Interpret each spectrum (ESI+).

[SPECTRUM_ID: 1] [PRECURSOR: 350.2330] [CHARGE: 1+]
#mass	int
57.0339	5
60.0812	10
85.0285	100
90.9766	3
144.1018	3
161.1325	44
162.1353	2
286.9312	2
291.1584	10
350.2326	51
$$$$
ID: Ion formula C20H32NO4+; adduct and structure open. Class: Fatty Acyls. Confidence 1.00. Observed at 4.8 min.
Peaks:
57.0339 = C3H5O+
60.0812 = C3H10N+
85.0285 = C4H5O2+
161.1325 = C12H17+
291.1584 = C17H23O4+
350.2326 = C20H32NO4+ (precursor)

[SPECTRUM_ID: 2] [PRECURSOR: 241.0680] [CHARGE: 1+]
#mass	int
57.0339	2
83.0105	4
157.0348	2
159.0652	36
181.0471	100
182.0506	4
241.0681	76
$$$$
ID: triacetin, CC(=O)OCC(COC(C)=O)OC(C)=O; C9H14O6, [M+Na]+. No standard was run. Class: Glycerolipids. Confidence 0.91. Observed at 2.9 min.
Candidates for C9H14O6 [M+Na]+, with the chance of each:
triacetin, CC(=O)OCC(COC(C)=O)OC(C)=O (0.91)
none of these (0.09)
Peaks:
159.0652 = C7H11O4+
181.0471 = C7H10NaO4+
241.0681 = C9H14NaO6+ (precursor)

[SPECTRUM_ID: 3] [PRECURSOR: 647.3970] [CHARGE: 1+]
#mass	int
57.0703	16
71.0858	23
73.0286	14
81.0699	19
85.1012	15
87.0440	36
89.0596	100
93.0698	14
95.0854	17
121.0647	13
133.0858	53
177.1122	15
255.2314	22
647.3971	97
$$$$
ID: Likely formula C31H60O12 ([M+Na]+, ion C31H60NaO12+). Class: Carboxylic acids and derivatives. This ion alone may not settle the call. Confidence 0.91. Observed at 7.1 min.
Peaks:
57.0703 = C4H9+
71.0858 = C5H11+
73.0286 = C3H5O2+
81.0699 = C6H9+
85.1012 = C6H13+
87.0440 = C4H7O2+
89.0596 = C4H9O2+
93.0698 = C7H9+
95.0854 = C7H11+
121.0647 = C8H9O+
177.1122 = C8H17O4+
255.2314 = C16H31O2+
647.3971 = C31H60NaO12+ (precursor)

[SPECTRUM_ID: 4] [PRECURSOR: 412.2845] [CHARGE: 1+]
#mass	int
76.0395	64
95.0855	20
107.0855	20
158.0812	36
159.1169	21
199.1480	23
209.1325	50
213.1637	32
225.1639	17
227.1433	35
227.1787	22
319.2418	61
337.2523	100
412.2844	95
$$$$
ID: Ion formula C26H38NO3+; adduct and structure open. Class: Steroids and steroid derivatives. Confidence 0.99. Observed at 4.5 min.
Peaks:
76.0395 = C2H6NO2+
95.0855 = C7H11+
107.0855 = C8H11+
158.0812 = C7H12NO3+
159.1169 = C12H15+
199.1480 = C15H19+
209.1325 = C16H17+
213.1637 = C16H21+
225.1639 = C17H21+
227.1433 = C16H19O+
227.1787 = C17H23+
319.2418 = C24H31+
337.2523 = C24H33O+
412.2844 = C26H38NO3+ (precursor)

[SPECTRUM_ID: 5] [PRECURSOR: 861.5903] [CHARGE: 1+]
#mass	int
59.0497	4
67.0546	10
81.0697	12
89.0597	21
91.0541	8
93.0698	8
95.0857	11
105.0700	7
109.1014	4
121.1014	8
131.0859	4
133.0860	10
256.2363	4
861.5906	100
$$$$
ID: Likely formula C44H86O14 ([M+Na]+, ion C44H86NaO14+). This ion alone may not settle the call. Confidence 0.92. Observed at 8.9 min.
Peaks:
59.0497 = C3H7O+
67.0546 = C5H7+
81.0697 = C6H9+
89.0597 = C4H9O2+
91.0541 = C7H7+
93.0698 = C7H9+
95.0857 = C7H11+
105.0700 = C8H9+
109.1014 = C8H13+
121.1014 = C9H13+
131.0859 = C10H11+
861.5906 = C44H86NaO14+ (precursor)

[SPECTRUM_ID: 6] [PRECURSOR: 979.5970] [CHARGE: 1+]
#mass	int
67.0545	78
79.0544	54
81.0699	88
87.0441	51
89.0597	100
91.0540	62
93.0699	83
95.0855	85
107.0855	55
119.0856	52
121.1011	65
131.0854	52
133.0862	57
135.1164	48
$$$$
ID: Formula C48H86N2O18 ([M+H]+), rings plus double bonds: 7. No structure assigned. Observed at 8.9 min.
Peaks:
67.0545 = C5H7+
79.0544 = C6H7+
81.0699 = C6H9+
87.0441 = C4H7O2+
89.0597 = C4H9O2+
91.0540 = C7H7+
93.0699 = C7H9+
95.0855 = C7H11+
107.0855 = C8H11+
119.0856 = C9H11+
121.1011 = C9H13+
131.0854 = C10H11+
135.1164 = C10H15+

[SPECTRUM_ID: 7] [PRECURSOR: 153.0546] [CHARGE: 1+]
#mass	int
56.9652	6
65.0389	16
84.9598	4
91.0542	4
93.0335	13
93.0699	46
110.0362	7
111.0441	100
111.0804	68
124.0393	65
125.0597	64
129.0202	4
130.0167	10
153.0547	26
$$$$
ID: Likely formula C8H8O3 ([M+H]+, ion C8H9O3+). Class: Phenols. Confidence 0.93. Observed at 2.3 min.
Candidates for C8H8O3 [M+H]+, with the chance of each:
Vanillin, COc1cc(C=O)ccc1O (0.15)
Ortho-Vanillin, COc1cccc(C=O)c1O (0.09)
none of these (0.76)
Peaks:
65.0389 = C5H5+
91.0542 = C7H7+
93.0335 = C6H5O+
111.0441 = C6H7O2+
125.0597 = C7H9O2+
153.0547 = C8H9O3+ (precursor)

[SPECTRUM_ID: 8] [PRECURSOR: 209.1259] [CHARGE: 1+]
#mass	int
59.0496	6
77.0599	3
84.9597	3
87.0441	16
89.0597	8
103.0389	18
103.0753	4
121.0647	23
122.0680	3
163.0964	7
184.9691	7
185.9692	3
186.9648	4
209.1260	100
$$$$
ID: N-(5-acetamidopentyl)acetamide, CC(=O)NCCCCCNC(C)=O; C9H18N2O2, [M+Na]+. No standard was run. Class: Carboxylic acids and derivatives. This ion alone may not settle the call. Confidence 0.93. Observed at 0.6 min.
Peaks:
59.0496 = C3H7O+
77.0599 = C3H9O2+
87.0441 = C4H7O2+
103.0753 = C5H11O2+
121.0647 = C8H9O+
209.1260 = C9H18N2NaO2+ (precursor)

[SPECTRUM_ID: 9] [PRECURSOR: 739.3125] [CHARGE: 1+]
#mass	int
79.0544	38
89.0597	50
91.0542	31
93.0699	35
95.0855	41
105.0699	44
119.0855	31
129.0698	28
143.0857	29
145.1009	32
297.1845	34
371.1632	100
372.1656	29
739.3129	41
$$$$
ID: Formula C31H47NO18 ([M+NH4]+), rings plus double bonds: 9. No structure assigned. Observed at 5.9 min.
Peaks:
79.0544 = C6H7+
89.0597 = C4H9O2+
91.0542 = C7H7+
93.0699 = C7H9+
95.0855 = C7H11+
105.0699 = C8H9+
119.0855 = C9H11+
129.0698 = C10H9+
143.0857 = C11H11+
145.1009 = C11H13+
297.1845 = C20H25O2+
371.1632 = C25H23O3+
739.3129 = C31H51N2O18+ (precursor)

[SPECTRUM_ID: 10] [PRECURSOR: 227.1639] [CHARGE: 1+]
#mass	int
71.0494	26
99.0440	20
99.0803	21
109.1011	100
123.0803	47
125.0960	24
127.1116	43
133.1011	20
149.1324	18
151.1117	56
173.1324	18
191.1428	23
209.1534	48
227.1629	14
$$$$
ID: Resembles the [M+H]+ spectrum of 7-methylidene-10-oxo-4-propan-2-ylundec-5-enoic acid (C=C(C=CC(CCC(=O)O)C(C)C)CCC(C)=O, m/z 253.1798); the precursor differs by -C2H2. So [M+H]+ of C13H22O3. Treat the relationship as a lead only. Observed at 3.0 min.
Peaks:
71.0494 = C4H7O+
99.0440 = C5H7O2+
109.1011 = C8H13+
123.0803 = C8H11O+
127.1116 = C8H15O+
149.1324 = C11H17+
151.1117 = C10H15O+
173.1324 = C13H17+
191.1428 = C13H19O+
209.1534 = C13H21O2+
227.1629 = C13H23O3+ (precursor)

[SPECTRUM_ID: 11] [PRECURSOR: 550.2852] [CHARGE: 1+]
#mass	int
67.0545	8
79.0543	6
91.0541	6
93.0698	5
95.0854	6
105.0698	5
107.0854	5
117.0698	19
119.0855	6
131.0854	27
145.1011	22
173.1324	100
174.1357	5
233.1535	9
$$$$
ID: Likely formula C25H40O12 ([M+NH4]+, ion C25H44NO12+). Confidence 0.79. Observed at 5.4 min.
Peaks:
67.0545 = C5H7+
79.0543 = C6H7+
91.0541 = C7H7+
93.0698 = C7H9+
95.0854 = C7H11+
105.0698 = C8H9+
107.0854 = C8H11+
117.0698 = C9H9+
119.0855 = C9H11+
131.0854 = C10H11+
145.1011 = C11H13+
173.1324 = C13H17+
233.1535 = C15H21O2+

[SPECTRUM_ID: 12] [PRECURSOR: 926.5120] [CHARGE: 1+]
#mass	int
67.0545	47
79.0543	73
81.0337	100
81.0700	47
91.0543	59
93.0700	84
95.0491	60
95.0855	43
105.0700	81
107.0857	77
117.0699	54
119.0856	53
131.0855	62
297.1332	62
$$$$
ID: Ion formula C47H76NO17+; adduct and structure open. Confidence 1.00. Observed at 4.6 min.
Peaks:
67.0545 = C5H7+
79.0543 = C6H7+
81.0337 = C5H5O+
81.0700 = C6H9+
91.0543 = C7H7+
93.0700 = C7H9+
95.0491 = C6H7O+
95.0855 = C7H11+
105.0700 = C8H9+
107.0857 = C8H11+
117.0699 = C9H9+
119.0856 = C9H11+
131.0855 = C10H11+
297.1332 = C15H21O6+

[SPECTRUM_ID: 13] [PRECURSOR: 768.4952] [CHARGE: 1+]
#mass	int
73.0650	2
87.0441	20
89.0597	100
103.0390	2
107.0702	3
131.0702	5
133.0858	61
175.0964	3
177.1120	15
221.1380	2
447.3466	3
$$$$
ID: Likely formula C34H70O17 ([M+NH4]+, ion C34H74NO17+). Confidence 0.90. Observed at 3.3 min.
Candidates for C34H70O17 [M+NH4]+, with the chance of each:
CCC(CO)(COCCOCCOCCOCCOCCOCCOCCO)COCCOCCOCCOCCOCCOCCOCCO (in silico) (0.07)
CCC(COCCOCCOCCOCCO)(COCCOCCOCCOCCOCCO)COCCOCCOCCOCCOCCO (in silico) (0.04)
none of these (0.89)
Peaks:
87.0441 = C4H7O2+
89.0597 = C4H9O2+
131.0702 = C6H11O3+
177.1120 = C8H17O4+

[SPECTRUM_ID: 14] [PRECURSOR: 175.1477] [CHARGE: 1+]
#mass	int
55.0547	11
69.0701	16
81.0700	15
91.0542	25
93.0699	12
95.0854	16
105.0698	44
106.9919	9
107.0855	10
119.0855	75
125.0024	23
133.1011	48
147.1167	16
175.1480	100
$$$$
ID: Ion formula C13H19+; adduct and structure open. Confidence 1.00. Observed at 5.8 min.
Peaks:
55.0547 = C4H7+
69.0701 = C5H9+
81.0700 = C6H9+
91.0542 = C7H7+
93.0699 = C7H9+
95.0854 = C7H11+
105.0698 = C8H9+
107.0855 = C8H11+
119.0855 = C9H11+
147.1167 = C11H15+
175.1480 = C13H19+ (precursor)

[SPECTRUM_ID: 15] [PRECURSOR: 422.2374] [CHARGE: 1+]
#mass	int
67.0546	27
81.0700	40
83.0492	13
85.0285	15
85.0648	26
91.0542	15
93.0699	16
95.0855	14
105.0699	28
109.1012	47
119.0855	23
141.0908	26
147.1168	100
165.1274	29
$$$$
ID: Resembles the [M+NH4]+ spectrum of 12:4+3O fatty acyl hexoside (O=C(O)CC1CCC(=O)C1CC=CCCOC1OC(CO)C(O)C(O)C1O, m/z 406.2072); the precursor differs by +CH4. So [M+NH4]+ of C19H32O9. Treat the relationship as a lead only. Observed at 4.5 min.
Peaks:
67.0546 = C5H7+
81.0700 = C6H9+
83.0492 = C5H7O+
85.0285 = C4H5O2+
85.0648 = C5H9O+
91.0542 = C7H7+
93.0699 = C7H9+
95.0855 = C7H11+
105.0699 = C8H9+
109.1012 = C8H13+
119.0855 = C9H11+
141.0908 = C8H13O2+
147.1168 = C11H15+
165.1274 = C11H17O+

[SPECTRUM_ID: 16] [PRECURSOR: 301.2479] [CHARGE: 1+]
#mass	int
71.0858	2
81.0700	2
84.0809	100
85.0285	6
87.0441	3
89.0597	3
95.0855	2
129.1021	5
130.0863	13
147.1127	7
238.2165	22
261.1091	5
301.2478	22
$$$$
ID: Likely formula C16H32N2O3 ([M+H]+, ion C16H33N2O3+). Confidence 0.96. Observed at 4.3 min.
Peaks:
84.0809 = C5H10N+
85.0285 = C4H5O2+
129.1021 = C6H13N2O+
130.0863 = C6H12NO2+
147.1127 = C6H15N2O2+
238.2165 = C15H28NO+
301.2478 = C16H33N2O3+ (precursor)

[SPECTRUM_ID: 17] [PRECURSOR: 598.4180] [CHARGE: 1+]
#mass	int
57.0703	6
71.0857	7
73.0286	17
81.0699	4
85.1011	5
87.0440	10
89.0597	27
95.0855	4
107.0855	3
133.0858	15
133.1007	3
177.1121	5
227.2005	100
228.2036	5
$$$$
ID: Likely formula C29H56O11 ([M+NH4]+, ion C29H60NO11+). Class: Carboxylic acids and derivatives. Confidence 0.97. Observed at 7.1 min.
Candidates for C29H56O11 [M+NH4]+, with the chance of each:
CCCCCCCCCCCC(=O)OCCOCCOCCOCCOCCOCCOCCOCCC(=O)O (0.30)
CCCCCCCCCCCC(=O)OCCOCCOCCOCCOCCOCCOCCOCC(=O)OC (0.23)
none of these (0.47)
Peaks:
57.0703 = C4H9+
71.0857 = C5H11+
73.0286 = C3H5O2+
81.0699 = C6H9+
85.1011 = C6H13+
87.0440 = C4H7O2+
89.0597 = C4H9O2+
177.1121 = C8H17O4+
227.2005 = C14H27O2+

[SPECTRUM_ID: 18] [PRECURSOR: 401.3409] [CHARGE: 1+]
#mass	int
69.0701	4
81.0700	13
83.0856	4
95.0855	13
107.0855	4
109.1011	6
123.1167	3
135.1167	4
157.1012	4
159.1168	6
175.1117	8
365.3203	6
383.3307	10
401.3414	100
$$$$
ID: [M+H]+, C27H44O2, C(CCC(C)C1CCC2C3C(=O)C=C4CC(O)CCC4(C)C3CCC12C)C(C)C, 7-Oxocholesterol [level 2]. Observed at 8.7 min.
Peaks:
69.0701 = C5H9+
81.0700 = C6H9+
83.0856 = C6H11+
95.0855 = C7H11+
107.0855 = C8H11+
109.1011 = C8H13+
123.1167 = C9H15+
135.1167 = C10H15+
157.1012 = C12H13+
159.1168 = C12H15+
175.1117 = C12H15O+
365.3203 = C27H41+
383.3307 = C27H43O+
401.3414 = C27H45O2+ (precursor)

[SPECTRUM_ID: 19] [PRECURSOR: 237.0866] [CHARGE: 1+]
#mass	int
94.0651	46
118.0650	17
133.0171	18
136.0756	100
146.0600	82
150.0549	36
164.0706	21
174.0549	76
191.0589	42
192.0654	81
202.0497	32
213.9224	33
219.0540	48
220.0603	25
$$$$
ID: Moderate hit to Formylkynurenine, NC(CC(=O)c1ccccc1NC=O)C(=O)O; C11H12N2O4 as [M+H]+. The formula is firmer than the structure. (Organooxygen compounds). Observed at 0.5 min.
Peaks:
94.0651 = C6H8N+
118.0650 = C8H8N+
136.0756 = C8H10NO+
146.0600 = C9H8NO+
150.0549 = C8H8NO2+
164.0706 = C9H10NO2+
174.0549 = C10H8NO2+
192.0654 = C10H10NO3+
202.0497 = C11H8NO3+
220.0603 = C11H10NO4+

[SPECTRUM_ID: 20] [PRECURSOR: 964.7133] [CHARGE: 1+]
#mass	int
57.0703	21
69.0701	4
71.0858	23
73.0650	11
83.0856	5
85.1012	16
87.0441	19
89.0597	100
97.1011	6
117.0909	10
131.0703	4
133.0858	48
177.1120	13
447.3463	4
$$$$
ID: Likely formula C48H98O17 ([M+NH4]+, ion C48H102NO17+). Confidence 0.96. Observed at 8.2 min.
Candidates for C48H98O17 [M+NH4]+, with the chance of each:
CCCCCCCCCCCCCCCCOCCOCCOCCOCCOCCOCCOCCOCCOCCOCCOCCOCCOCCOCCOCCOCCO (0.30)
none of these (0.70)
Peaks:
57.0703 = C4H9+
69.0701 = C5H9+
71.0858 = C5H11+
73.0650 = C4H9O+
83.0856 = C6H11+
85.1012 = C6H13+
87.0441 = C4H7O2+
89.0597 = C4H9O2+
97.1011 = C7H13+
117.0909 = C6H13O2+
131.0703 = C6H11O3+
177.1120 = C8H17O4+
447.3463 = C28H47O4+

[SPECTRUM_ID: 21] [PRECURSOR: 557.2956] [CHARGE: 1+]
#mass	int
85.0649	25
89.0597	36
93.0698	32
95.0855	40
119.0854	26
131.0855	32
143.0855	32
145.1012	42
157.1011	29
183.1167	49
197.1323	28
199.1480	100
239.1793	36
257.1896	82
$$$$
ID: Likely formula C28H44O11 ([M+H]+, ion C28H45O11+). Confidence 0.97. Observed at 5.6 min.
Peaks:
85.0649 = C5H9O+
89.0597 = C4H9O2+
93.0698 = C7H9+
95.0855 = C7H11+
119.0854 = C9H11+
131.0855 = C10H11+
143.0855 = C11H11+
145.1012 = C11H13+
157.1011 = C12H13+
183.1167 = C14H15+
197.1323 = C15H17+
199.1480 = C15H19+
239.1793 = C18H23+
257.1896 = C18H25O+

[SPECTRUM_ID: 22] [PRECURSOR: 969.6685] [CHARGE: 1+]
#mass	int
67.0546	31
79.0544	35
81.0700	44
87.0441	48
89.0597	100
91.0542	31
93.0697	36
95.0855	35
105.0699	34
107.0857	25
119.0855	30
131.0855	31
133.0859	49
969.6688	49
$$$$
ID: Likely formula C48H98O17 ([M+Na]+, ion C48H98NaO17+). This ion alone may not settle the call. Confidence 0.90. Observed at 8.2 min.
Peaks:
67.0546 = C5H7+
79.0544 = C6H7+
81.0700 = C6H9+
87.0441 = C4H7O2+
89.0597 = C4H9O2+
91.0542 = C7H7+
93.0697 = C7H9+
95.0855 = C7H11+
105.0699 = C8H9+
107.0857 = C8H11+
119.0855 = C9H11+
131.0855 = C10H11+
969.6688 = C48H98NaO17+ (precursor)

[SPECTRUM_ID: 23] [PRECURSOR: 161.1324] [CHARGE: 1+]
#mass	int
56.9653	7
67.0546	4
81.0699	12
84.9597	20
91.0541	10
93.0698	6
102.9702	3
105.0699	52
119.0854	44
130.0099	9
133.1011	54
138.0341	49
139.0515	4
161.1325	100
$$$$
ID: Ion formula C12H17+; adduct and structure open. Confidence 1.00. Observed at 4.9 min.
Candidates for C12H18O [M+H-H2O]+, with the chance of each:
CC1(C)C2CC=C(C3(O)CC3)C1C2 (0.05)
2-ethenyl-6-ethylidenebicyclo[2.2.2]octan-2-ol, C=CC1(O)CC2CCC1C(=CC)C2 (0.05)
none of these (0.90)
Peaks:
67.0546 = C5H7+
81.0699 = C6H9+
91.0541 = C7H7+
93.0698 = C7H9+
105.0699 = C8H9+
119.0854 = C9H11+
161.1325 = C12H17+ (precursor)

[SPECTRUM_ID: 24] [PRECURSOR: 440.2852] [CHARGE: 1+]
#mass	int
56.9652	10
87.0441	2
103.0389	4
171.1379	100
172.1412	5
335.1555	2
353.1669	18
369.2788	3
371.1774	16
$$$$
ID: Likely formula C20H38O9 ([M+NH4]+, ion C20H42NO9+). Confidence 0.98. Observed at 5.2 min.
Candidates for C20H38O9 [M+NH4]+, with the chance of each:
CCCCCCCC(=O)OCCOCCOCCOCCOCCOCC(=O)O (0.48)
CCCCC(CC)C(=O)OCCOCCOCCOCCOCCOCC(=O)O (0.14)
none of these (0.38)
Peaks:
103.0389 = C4H7O3+
171.1379 = C10H19O2+

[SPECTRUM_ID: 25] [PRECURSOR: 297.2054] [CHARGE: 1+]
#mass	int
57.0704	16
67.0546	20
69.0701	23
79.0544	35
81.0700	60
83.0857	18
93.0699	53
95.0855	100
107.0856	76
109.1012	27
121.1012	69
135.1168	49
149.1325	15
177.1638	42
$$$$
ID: Level 3: related to FA 20:3;O2, with -C3H6 (-42.0470 Da). So [M+H]+ of C17H28O4. The link is tentative. Observed at 6.1 min.
Peaks:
57.0704 = C4H9+
67.0546 = C5H7+
69.0701 = C5H9+
79.0544 = C6H7+
81.0700 = C6H9+
83.0857 = C6H11+
93.0699 = C7H9+
95.0855 = C7H11+
107.0856 = C8H11+
109.1012 = C8H13+
121.1012 = C9H13+
135.1168 = C10H15+
149.1325 = C11H17+
177.1638 = C13H21+

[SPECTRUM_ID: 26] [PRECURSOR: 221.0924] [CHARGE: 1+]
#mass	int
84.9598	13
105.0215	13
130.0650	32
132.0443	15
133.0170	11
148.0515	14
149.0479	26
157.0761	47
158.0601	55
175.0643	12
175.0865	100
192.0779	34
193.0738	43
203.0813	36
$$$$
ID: Ion formula probably C11H13N2O3+. Confidence 0.87. Observed at 0.4 min.
Peaks:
130.0650 = C9H8N+
132.0443 = C8H6NO+
148.0515 = C9H8O2+•
149.0479 = C8H7NO2+•
157.0761 = C10H9N2+
158.0601 = C10H8NO+
175.0865 = C10H11N2O+
193.0738 = C10H11NO3+•
203.0813 = C11H11N2O2+

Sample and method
Organism: Homo sapiens
Instrument: Q Exactive
Study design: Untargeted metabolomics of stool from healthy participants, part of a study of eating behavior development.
Extract: ethanol-water (9:1)
Material: stool
Clinical group: healthy
Method: C18 RP-UHPLC, Q Exactive, positive mode
Title: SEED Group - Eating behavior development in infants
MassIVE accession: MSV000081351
